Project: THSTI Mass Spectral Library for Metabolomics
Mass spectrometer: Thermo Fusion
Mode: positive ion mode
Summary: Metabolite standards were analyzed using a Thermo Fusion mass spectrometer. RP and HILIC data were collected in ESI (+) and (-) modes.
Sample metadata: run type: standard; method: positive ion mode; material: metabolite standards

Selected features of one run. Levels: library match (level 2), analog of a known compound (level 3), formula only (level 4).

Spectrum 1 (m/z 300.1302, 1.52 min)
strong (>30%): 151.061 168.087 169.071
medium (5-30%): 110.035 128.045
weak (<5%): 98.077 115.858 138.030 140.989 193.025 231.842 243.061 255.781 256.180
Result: Peaks explained: 169.071 C6H9N4O2+, 128.045 C4H6N3O2+, 110.035 C4H4N3O+. Likely formula C11H17N5O5 ([M+H]+, ion C11H18N5O5+). Likely class: Purine nucleosides. (p = 0.98).
Structure candidates for C11H17N5O5 [M+H]+, most likely first: CN1c2c(ncn2C2OC(CO)C(O)C2O)C(=O)NC1N 0.10 | CC1(N)N=C2C(=NCN2C2OC(CO)C(O)C2O)C(=O)N1 0.07 | other 0.83

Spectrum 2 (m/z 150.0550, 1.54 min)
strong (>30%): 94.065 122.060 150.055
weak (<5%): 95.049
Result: Composition C8H8NO2+; not identified further. Likely class: Pyridines and derivatives. (p = 1.00)

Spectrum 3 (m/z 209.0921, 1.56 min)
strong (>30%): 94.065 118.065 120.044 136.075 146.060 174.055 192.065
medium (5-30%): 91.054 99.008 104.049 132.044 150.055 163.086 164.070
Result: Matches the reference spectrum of Kynurenine. Formula C10H12N2O3, ion [M+H]+, structure Nc1ccccc1C(=O)CC(N)C(=O)O. Compound class: Organic oxygen compounds / Organooxygen compounds.

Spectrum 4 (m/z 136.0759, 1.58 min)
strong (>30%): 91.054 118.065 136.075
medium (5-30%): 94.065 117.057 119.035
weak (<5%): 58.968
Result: Composition C8H10NO+; not identified further. Likely class: Organooxygen compounds. Possibly formed in the source. (p = 1.00)

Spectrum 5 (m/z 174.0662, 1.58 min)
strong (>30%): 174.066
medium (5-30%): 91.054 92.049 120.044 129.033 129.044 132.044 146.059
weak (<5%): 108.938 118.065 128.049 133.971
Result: Composition C9H8N3O+; not identified further. (p = 1.00)

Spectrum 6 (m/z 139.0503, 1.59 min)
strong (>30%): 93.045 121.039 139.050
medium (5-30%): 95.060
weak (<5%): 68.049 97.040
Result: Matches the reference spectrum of Urocanic acid. Formula C6H6N2O2, ion [M+H]+, structure O=C(O)C=Cc1c[nH]cn1. (Azoles)

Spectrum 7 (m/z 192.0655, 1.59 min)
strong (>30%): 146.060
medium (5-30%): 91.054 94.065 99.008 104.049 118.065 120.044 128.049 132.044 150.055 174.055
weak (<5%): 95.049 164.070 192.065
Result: Composition C10H10NO3+; not identified further. (p = 1.00)

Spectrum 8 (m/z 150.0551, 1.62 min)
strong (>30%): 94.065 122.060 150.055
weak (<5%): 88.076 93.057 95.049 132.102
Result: Fragments: 122.060 C7H8NO+, 94.065 C6H8N+. Composition C8H8NO2+; not identified further. Likely class: Pyridines and derivatives. (p = 1.00)

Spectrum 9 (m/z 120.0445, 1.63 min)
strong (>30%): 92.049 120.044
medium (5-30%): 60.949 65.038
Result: Main product ions: 92.049 C6H6N+, 65.038 C5H5+. Likely formula C7H5NO ([M+H]+, ion C7H6NO+). (p = 0.98).
Structure candidates for C7H5NO [M+H]+, most likely first: Anthranil, c1ccc2nocc2c1 0.18 | 2-Hydroxybenzonitrile, N#Cc1ccccc1O 0.10 | Benzisoxazole, c1ccc2oncc2c1 0.09 | other 0.63

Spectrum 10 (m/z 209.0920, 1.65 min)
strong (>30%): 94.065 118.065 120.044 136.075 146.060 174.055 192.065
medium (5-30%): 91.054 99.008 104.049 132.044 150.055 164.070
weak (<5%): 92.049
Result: Level 2: Kynurenine | C10H12N2O3 | [M+H]+ | Nc1ccccc1C(=O)CC(N)C(=O)O. Class: Organic oxygen compounds > Organooxygen compounds.

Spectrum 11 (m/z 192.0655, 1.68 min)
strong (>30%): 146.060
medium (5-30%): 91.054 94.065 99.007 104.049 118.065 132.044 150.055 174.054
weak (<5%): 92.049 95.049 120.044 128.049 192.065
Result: Composition C10H10NO3+; not identified further. (p = 1.00)

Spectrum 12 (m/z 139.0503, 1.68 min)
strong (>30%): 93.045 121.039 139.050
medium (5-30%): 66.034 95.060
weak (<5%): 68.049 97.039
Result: C6H6N2O2, seen as [M+H]+. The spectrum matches Urocanic acid, O=C(O)C=Cc1c[nH]cn1 (MSI level 2). Belongs to Organoheterocyclic compounds / Azoles.

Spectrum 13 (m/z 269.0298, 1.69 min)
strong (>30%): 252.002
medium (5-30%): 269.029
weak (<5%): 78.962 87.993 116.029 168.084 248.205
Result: Unknown.

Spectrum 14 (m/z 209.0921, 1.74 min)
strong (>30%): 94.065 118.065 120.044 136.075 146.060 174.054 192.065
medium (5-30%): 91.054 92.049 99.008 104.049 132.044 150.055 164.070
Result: C10H12N2O3, seen as [M+H]+. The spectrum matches Kynurenine, Nc1ccccc1C(=O)CC(N)C(=O)O (MSI level 2). Belongs to Organic oxygen compounds > Organooxygen compounds.

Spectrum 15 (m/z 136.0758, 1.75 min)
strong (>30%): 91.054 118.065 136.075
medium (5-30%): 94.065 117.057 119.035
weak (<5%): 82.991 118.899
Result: Fragments: 118.065 C8H8N+, 94.065 C6H8N+, 91.054 C7H7+. Composition C8H10NO+; not identified further. Likely class: Organooxygen compounds. Possibly formed in the source. (p = 1.00)

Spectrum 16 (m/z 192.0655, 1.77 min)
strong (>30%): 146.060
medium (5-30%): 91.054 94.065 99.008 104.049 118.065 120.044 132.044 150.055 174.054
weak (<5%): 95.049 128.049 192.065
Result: Composition C10H10NO3+; not identified further. (p = 1.00)

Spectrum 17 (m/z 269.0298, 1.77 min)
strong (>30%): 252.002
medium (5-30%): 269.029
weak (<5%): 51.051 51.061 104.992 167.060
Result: Unknown.

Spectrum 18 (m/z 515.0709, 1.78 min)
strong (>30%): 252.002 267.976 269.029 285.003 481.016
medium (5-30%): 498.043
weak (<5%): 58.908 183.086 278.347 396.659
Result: Unknown.

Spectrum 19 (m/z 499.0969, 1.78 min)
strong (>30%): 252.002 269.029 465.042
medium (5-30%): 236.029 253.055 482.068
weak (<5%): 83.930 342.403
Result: Unassigned.

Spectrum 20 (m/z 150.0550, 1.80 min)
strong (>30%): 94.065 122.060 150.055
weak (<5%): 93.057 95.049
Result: Fragments: 122.060 C7H8NO+, 94.065 C6H8N+. Composition C8H8NO2+; not identified further. Likely class: Pyridines and derivatives. (p = 1.00)

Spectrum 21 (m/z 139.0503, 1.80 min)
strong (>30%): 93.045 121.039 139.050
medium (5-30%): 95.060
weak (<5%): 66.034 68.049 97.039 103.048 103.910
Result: Fragments: 121.039 C6H5N2O+, 95.060 C5H7N2+, 93.045 C5H5N2+. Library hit: Urocanic acid; C6H6N2O2; [M+H]+; O=C(O)C=Cc1c[nH]cn1. Belongs to Organoheterocyclic compounds > Azoles.

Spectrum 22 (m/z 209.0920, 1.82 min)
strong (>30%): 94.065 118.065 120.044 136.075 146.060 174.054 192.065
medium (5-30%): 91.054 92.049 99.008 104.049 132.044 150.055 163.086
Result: C10H12N2O3, seen as [M+H]+. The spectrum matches Kynurenine, Nc1ccccc1C(=O)CC(N)C(=O)O (MSI level 2). Class: Organooxygen compounds.

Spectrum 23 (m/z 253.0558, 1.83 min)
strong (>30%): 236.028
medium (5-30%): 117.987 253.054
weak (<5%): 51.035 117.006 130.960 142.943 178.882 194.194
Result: Precursor ion composition C9H12ClF2N2O2+; no structure assigned.

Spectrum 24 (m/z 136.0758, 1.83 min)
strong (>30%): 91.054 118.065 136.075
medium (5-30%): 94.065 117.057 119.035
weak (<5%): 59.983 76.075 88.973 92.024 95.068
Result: Composition C8H10NO+; not identified further. Likely class: Organooxygen compounds. Possibly formed in the source. (p = 1.00)

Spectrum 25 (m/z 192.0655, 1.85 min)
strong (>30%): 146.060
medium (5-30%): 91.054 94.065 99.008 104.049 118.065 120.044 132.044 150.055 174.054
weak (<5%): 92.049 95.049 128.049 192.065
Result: Main product ions: 174.054 C10H8NO2+, 146.060 C9H8NO+, 132.044 C8H6NO+, 94.065 C6H8N+. Composition C10H10NO3+; not identified further. (p = 1.00)

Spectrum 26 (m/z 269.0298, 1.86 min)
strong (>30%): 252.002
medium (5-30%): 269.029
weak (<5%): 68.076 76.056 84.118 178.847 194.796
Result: Unassigned.

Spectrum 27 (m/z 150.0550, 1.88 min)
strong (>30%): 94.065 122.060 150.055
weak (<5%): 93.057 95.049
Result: Composition C8H8NO2+; not identified further. Likely class: Pyridines and derivatives. (p = 1.00)

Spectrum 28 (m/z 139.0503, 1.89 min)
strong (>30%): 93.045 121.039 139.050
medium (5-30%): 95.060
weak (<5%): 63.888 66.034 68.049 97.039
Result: The precursor loses H2O (water) to 121.039, CO2 (carbon dioxide) to 95.060, CH2O2 (formic acid (or H2O + CO)) to 93.045. Putatively Urocanic acid (C6H6N2O2, [M+H]+): O=C(O)C=Cc1c[nH]cn1. Compound class: Organoheterocyclic compounds > Azoles.

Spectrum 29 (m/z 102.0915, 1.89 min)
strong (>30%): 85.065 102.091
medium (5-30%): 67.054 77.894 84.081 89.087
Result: Composition C5H12NO+; not identified further. (p = 1.00)

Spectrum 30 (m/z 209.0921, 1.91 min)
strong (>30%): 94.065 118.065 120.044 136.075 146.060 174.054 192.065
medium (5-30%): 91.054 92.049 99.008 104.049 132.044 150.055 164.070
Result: Neutral formula C10H12N2O3 ([M+H]+); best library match Kynurenine, SMILES Nc1ccccc1C(=O)CC(N)C(=O)O. Compound class: Organic oxygen compounds > Organooxygen compounds.

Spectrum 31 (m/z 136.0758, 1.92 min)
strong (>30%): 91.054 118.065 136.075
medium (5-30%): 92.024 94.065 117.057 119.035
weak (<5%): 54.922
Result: Composition C8H10NO+; not identified further. Likely class: Organooxygen compounds. Possibly formed in the source. (p = 1.00)

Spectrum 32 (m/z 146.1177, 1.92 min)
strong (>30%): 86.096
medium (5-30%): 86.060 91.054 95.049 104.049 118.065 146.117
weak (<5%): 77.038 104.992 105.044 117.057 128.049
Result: Composition C7H16NO2+; not identified further. Likely class: Carboxylic acids and derivatives. (p = 1.00)

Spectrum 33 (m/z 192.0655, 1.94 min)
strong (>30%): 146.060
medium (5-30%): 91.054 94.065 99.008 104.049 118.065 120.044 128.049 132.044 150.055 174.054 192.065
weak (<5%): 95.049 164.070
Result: Composition C10H10NO3+; not identified further. (p = 1.00)
